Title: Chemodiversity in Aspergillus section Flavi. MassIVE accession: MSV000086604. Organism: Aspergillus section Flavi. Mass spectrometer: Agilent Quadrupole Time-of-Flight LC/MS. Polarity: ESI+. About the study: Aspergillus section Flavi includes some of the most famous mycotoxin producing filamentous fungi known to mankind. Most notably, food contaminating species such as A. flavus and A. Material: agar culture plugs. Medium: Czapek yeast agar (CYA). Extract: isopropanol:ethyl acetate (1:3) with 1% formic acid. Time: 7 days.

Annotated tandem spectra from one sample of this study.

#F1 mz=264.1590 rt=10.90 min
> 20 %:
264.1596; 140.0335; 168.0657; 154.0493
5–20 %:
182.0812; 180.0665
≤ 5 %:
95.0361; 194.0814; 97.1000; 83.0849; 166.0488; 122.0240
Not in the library, but it fragments like 2-hydroxy-6,6a,8,10-tetramethyl-6,7,8,9,10,10a-hexahydroisochromeno[4,3-c]pyridin-1-one (CC1CC(C)C2c3c(ccn(O)c3=O)OC(C)C2(C)C1) offset by -14.0157 = -CH2. That gives C15H21NO3 ([M+H]+). Likely change: one CH2 fewer (demethylated form or lower homolog). The formula is firmer than the structure.

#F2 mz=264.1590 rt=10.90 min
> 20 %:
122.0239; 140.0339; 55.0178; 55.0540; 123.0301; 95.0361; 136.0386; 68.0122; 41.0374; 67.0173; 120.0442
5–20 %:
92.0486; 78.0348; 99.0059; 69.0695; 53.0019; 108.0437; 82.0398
Likely formula C15H21NO3 ([M+H]+, ion C15H22NO3+).
Ranked candidates for C15H21NO3 [M+H]+: Pyridoxatin, C=CC1CC(C)CC(C)C1c1c(O)ccn(O)c1=O, p=0.48; C=C(C)C1CCC(C)CC1c1c(O)ccn(O)c1=O, p=0.06; CC1CCC2C(C1)c1c(ccn(O)c1=O)OC2(C)C, p=0.06; not listed, p=0.40

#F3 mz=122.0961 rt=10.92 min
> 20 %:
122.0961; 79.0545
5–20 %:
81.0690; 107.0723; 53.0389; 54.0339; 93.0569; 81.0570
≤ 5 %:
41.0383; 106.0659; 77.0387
Ion formula C8H12N+; adduct and structure open. Likely class: Pyridines and derivatives.

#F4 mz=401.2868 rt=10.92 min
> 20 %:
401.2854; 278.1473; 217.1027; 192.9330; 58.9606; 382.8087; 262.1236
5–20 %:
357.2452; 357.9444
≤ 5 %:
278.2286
Unknown.

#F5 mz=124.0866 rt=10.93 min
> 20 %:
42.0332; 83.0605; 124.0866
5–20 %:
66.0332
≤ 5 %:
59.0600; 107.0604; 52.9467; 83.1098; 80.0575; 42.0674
Ion formula C6H10N3+; adduct and structure open.

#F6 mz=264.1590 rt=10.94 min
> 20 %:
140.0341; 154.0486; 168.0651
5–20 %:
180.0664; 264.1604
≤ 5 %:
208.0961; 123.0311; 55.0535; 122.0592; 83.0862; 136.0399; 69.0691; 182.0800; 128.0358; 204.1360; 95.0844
Likely formula C15H21NO3 ([M+H]+, ion C15H22NO3+).
Ranked candidates for C15H21NO3 [M+H]+: Pyridoxatin, C=CC1CC(C)CC(C)C1c1c(O)ccn(O)c1=O, p=0.38; CC1CCC2C(C1)c1c(ccn(O)c1=O)OC2(C)C, p=0.11; C=C(C)C1CCC(C)CC1c1c(O)ccn(O)c1=O, p=0.07; CC1CC(C)C2c3c(ccn(O)c3=O)OC(C)C2C1 (in silico), p=0.05; not listed, p=0.39

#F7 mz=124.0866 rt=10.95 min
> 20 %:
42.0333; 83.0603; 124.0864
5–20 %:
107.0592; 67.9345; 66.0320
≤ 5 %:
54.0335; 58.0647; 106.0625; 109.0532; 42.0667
Ion formula C6H10N3+; adduct and structure open.

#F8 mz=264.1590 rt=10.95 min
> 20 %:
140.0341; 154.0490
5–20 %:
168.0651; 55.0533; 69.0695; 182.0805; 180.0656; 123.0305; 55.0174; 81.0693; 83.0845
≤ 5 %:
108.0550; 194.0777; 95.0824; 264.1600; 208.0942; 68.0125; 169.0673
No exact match. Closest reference: 2-hydroxy-6,6a,8,10-tetramethyl-6,7,8,9,10,10a-hexahydroisochromeno[4,3-c]pyridin-1-one, CC1CC(C)C2c3c(ccn(O)c3=O)OC(C)C2(C)C1 ([M+H]+ 278.1751), shifted by -14.0157 (-CH2). So [M+H]+ of C15H21NO3. Treat the relationship as a lead only.

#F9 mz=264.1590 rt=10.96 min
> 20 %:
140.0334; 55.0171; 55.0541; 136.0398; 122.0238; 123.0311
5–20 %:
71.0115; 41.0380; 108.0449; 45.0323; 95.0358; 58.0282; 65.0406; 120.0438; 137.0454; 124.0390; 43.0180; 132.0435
Likely formula C15H21NO3 ([M+H]+, ion C15H22NO3+).
Ranked candidates for C15H21NO3 [M+H]+: Pyridoxatin, C=CC1CC(C)CC(C)C1c1c(O)ccn(O)c1=O, p=0.48; C=C(C)C1CCC(C)CC1c1c(O)ccn(O)c1=O, p=0.06; CC1CCC2C(C1)c1c(ccn(O)c1=O)OC2(C)C, p=0.06; not listed, p=0.40

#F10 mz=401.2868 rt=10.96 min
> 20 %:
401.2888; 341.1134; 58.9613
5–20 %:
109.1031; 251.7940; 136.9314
Unassigned.

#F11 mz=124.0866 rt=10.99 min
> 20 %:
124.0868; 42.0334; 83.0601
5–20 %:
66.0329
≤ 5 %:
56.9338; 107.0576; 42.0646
Ion formula C6H10N3+; adduct and structure open.

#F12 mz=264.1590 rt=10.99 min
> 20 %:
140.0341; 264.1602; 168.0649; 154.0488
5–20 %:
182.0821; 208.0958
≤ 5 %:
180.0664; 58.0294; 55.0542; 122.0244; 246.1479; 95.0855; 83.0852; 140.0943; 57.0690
Likely formula C15H21NO3 ([M+H]+, ion C15H22NO3+).
Ranked candidates for C15H21NO3 [M+H]+: Pyridoxatin, C=CC1CC(C)CC(C)C1c1c(O)ccn(O)c1=O, p=0.38; CC1CCC2C(C1)c1c(ccn(O)c1=O)OC2(C)C, p=0.11; C=C(C)C1CCC(C)CC1c1c(O)ccn(O)c1=O, p=0.07; CC1CC(C)C2c3c(ccn(O)c3=O)OC(C)C2C1 (in silico), p=0.05; not listed, p=0.39

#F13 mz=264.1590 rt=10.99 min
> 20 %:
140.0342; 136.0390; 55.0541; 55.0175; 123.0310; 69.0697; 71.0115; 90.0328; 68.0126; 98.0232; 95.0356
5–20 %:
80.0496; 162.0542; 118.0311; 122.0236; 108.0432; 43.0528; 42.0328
Likely formula C15H21NO3 ([M+H]+, ion C15H22NO3+).
Ranked candidates for C15H21NO3 [M+H]+: Pyridoxatin, C=CC1CC(C)CC(C)C1c1c(O)ccn(O)c1=O, p=0.48; C=C(C)C1CCC(C)CC1c1c(O)ccn(O)c1=O, p=0.06; CC1CCC2C(C1)c1c(ccn(O)c1=O)OC2(C)C, p=0.06; not listed, p=0.40

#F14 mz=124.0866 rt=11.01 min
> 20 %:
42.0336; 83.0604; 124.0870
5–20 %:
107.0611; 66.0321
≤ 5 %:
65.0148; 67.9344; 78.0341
Ion formula C6H10N3+; adduct and structure open.

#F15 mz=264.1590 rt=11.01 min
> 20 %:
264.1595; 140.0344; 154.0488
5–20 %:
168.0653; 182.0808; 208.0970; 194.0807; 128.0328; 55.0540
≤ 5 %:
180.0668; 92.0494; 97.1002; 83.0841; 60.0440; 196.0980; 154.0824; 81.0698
Likely formula C15H21NO3 ([M+H]+, ion C15H22NO3+).
Ranked candidates for C15H21NO3 [M+H]+: Pyridoxatin, C=CC1CC(C)CC(C)C1c1c(O)ccn(O)c1=O, p=0.38; CC1CCC2C(C1)c1c(ccn(O)c1=O)OC2(C)C, p=0.11; C=C(C)C1CCC(C)CC1c1c(O)ccn(O)c1=O, p=0.07; CC1CC(C)C2c3c(ccn(O)c3=O)OC(C)C2C1 (in silico), p=0.05; not listed, p=0.39

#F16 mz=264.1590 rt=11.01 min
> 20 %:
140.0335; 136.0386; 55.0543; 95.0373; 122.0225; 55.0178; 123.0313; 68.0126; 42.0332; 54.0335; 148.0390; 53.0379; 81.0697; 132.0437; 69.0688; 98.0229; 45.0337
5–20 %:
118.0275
Likely formula C15H21NO3 ([M+H]+, ion C15H22NO3+).
Ranked candidates for C15H21NO3 [M+H]+: Pyridoxatin, C=CC1CC(C)CC(C)C1c1c(O)ccn(O)c1=O, p=0.48; C=C(C)C1CCC(C)CC1c1c(O)ccn(O)c1=O, p=0.06; CC1CCC2C(C1)c1c(ccn(O)c1=O)OC2(C)C, p=0.06; not listed, p=0.40

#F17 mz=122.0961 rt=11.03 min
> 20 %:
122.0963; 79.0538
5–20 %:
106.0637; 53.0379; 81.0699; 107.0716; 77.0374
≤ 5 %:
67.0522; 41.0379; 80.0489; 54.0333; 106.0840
Ion formula C8H12N+; adduct and structure open.

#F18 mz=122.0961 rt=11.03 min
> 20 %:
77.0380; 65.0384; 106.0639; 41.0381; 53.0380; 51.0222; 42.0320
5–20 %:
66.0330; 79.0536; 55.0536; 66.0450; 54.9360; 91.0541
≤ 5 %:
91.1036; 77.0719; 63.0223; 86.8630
Likely formula C8H11N ([M+H]+, ion C8H12N+). Likely class: Pyridines and derivatives.
Ranked candidates for C8H11N [M+H]+: 2,4,6-Trimethylpyridine, Cc1cc(C)nc(C)c1, p=0.28; 2,3,6-trimethylpyridine, Cc1ccc(C)c(C)n1, p=0.06; 2,3,5-Trimethylpyridine, Cc1cnc(C)c(C)c1, p=0.04; not listed, p=0.62

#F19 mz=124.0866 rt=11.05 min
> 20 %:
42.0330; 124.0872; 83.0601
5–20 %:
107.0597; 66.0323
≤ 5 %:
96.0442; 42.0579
Ion formula C6H10N3+; adduct and structure open.

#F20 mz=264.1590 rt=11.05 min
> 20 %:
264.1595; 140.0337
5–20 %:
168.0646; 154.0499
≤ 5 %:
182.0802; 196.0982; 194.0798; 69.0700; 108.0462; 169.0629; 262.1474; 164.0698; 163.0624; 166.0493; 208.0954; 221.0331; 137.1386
Level 3: related to the [M+H]+ ion of 2-hydroxy-6,6a,8,10-tetramethyl-6,7,8,9,10,10a-hexahydroisochromeno[4,3-c]pyridin-1-one, CC1CC(C)C2c3c(ccn(O)c3=O)OC(C)C2(C)C1, with -CH2 (-14.0157 Da). That gives C15H21NO3 ([M+H]+). Most simply one CH2 fewer (demethylated form or lower homolog), position undetermined. Treat the relationship as a lead only.

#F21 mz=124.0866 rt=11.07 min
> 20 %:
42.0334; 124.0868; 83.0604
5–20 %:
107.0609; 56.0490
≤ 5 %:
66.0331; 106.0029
Ion formula C6H10N3+; adduct and structure open.

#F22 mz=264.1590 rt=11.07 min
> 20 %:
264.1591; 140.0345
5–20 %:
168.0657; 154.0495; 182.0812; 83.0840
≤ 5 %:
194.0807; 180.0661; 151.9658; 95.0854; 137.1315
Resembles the [M+H]+ spectrum of 2-hydroxy-6,6a,8,10-tetramethyl-6,7,8,9,10,10a-hexahydroisochromeno[4,3-c]pyridin-1-one (CC1CC(C)C2c3c(ccn(O)c3=O)OC(C)C2(C)C1, m/z 278.1751); the precursor differs by -CH2. So [M+H]+ of C15H21NO3. Most simply one CH2 fewer (demethylated form or lower homolog), position undetermined. The scaffold is a hypothesis.

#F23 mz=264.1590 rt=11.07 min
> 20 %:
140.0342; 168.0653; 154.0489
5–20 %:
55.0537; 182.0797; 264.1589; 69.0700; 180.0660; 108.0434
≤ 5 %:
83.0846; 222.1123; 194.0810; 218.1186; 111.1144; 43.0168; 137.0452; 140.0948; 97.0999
Likely formula C15H21NO3 ([M+H]+, ion C15H22NO3+).
Ranked candidates for C15H21NO3 [M+H]+: Pyridoxatin, C=CC1CC(C)CC(C)C1c1c(O)ccn(O)c1=O, p=0.38; CC1CCC2C(C1)c1c(ccn(O)c1=O)OC2(C)C, p=0.11; C=C(C)C1CCC(C)CC1c1c(O)ccn(O)c1=O, p=0.07; CC1CC(C)C2c3c(ccn(O)c3=O)OC(C)C2C1 (in silico), p=0.05; not listed, p=0.39

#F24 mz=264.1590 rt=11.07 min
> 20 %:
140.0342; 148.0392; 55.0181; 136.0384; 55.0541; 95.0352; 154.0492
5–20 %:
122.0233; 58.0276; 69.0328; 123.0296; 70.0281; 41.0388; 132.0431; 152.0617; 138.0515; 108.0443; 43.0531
Likely formula C15H21NO3 ([M+H]+, ion C15H22NO3+).
Ranked candidates for C15H21NO3 [M+H]+: Pyridoxatin, C=CC1CC(C)CC(C)C1c1c(O)ccn(O)c1=O, p=0.48; C=C(C)C1CCC(C)CC1c1c(O)ccn(O)c1=O, p=0.06; CC1CCC2C(C1)c1c(ccn(O)c1=O)OC2(C)C, p=0.06; not listed, p=0.40

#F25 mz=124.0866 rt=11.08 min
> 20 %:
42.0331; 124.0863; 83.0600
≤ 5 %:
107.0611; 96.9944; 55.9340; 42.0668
Ion formula C6H10N3+; adduct and structure open.

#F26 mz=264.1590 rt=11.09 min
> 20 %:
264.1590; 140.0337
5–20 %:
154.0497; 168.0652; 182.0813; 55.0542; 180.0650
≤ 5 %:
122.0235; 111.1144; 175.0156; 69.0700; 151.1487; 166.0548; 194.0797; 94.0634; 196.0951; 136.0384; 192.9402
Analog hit: 2-hydroxy-6,6a,8,10-tetramethyl-6,7,8,9,10,10a-hexahydroisochromeno[4,3-c]pyridin-1-one | CC1CC(C)C2c3c(ccn(O)c3=O)OC(C)C2(C)C1 | [M+H]+ | delta -14.0157 | -CH2. Likely C15H21NO3, observed as [M+H]+. The formula is firmer than the structure.

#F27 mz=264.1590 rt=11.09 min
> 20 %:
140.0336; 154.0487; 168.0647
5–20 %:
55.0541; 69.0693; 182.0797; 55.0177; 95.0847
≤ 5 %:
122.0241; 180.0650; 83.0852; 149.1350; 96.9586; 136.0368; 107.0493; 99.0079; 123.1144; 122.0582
Likely formula C15H21NO3 ([M+H]+, ion C15H22NO3+).
Ranked candidates for C15H21NO3 [M+H]+: Pyridoxatin, C=CC1CC(C)CC(C)C1c1c(O)ccn(O)c1=O, p=0.38; CC1CCC2C(C1)c1c(ccn(O)c1=O)OC2(C)C, p=0.11; C=C(C)C1CCC(C)CC1c1c(O)ccn(O)c1=O, p=0.07; CC1CC(C)C2c3c(ccn(O)c3=O)OC(C)C2C1 (in silico), p=0.05; not listed, p=0.39

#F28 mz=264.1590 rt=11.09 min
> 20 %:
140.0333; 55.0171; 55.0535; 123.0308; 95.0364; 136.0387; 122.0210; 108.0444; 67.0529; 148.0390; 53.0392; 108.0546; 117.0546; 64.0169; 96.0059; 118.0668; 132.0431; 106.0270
Likely formula C15H21NO3 ([M+H]+, ion C15H22NO3+).
Ranked candidates for C15H21NO3 [M+H]+: Pyridoxatin, C=CC1CC(C)CC(C)C1c1c(O)ccn(O)c1=O, p=0.48; C=C(C)C1CCC(C)CC1c1c(O)ccn(O)c1=O, p=0.06; CC1CCC2C(C1)c1c(ccn(O)c1=O)OC2(C)C, p=0.06; not listed, p=0.40

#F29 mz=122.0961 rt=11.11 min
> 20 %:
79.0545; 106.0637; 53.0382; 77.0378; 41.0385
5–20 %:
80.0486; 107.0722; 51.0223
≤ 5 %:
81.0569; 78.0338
Ion formula C8H12N+; adduct and structure open.
